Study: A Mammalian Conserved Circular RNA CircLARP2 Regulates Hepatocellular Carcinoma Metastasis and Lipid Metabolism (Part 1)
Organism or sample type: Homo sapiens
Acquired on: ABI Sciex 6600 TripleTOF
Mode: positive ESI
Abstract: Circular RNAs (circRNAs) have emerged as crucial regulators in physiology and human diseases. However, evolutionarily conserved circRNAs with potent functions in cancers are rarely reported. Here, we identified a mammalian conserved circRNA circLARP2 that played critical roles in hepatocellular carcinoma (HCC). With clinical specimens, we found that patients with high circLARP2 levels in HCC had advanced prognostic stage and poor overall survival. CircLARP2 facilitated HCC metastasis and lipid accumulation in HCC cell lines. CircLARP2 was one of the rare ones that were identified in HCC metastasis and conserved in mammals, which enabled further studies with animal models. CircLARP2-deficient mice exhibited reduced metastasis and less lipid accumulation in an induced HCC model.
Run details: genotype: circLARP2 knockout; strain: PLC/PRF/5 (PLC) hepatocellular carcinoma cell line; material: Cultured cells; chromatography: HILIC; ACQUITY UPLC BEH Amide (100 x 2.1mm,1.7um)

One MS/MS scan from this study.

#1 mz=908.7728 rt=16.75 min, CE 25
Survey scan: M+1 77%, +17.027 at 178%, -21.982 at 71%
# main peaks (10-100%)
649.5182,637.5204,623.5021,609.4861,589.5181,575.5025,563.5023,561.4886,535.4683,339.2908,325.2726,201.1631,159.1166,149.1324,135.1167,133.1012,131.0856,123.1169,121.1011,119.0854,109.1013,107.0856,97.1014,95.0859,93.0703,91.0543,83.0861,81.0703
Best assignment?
Tentative composition C58H102NO6+.
Peak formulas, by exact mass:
- m/z 81.0703 C6H9+
- m/z 83.0861 C6H11+
- m/z 91.0543 C7H7+
- m/z 93.0703 C7H9+
- m/z 95.0859 C7H11+
- m/z 97.1014 C7H13+
- m/z 107.0856 C8H11+
- m/z 109.1013 C8H13+
- m/z 119.0854 C9H11+
- m/z 121.1011 C9H13+
- m/z 123.1169 C9H15+
- m/z 131.0856 C10H11+
- m/z 133.1012 C10H13+
- m/z 135.1167 C10H15+
- m/z 149.1324 C11H17+
- m/z 159.1166 C12H15+
- m/z 201.1631 C15H21+
- m/z 339.2908 C21H39O3+
- m/z 561.4886 C36H65O4+
- m/z 563.5023 C36H67O4+
- m/z 575.5025 C37H67O4+
- m/z 589.5181 C38H69O4+
- m/z 623.5021 C41H67O4+
- m/z 637.5204 C42H69O4+
- m/z 649.5182 C43H69O4+
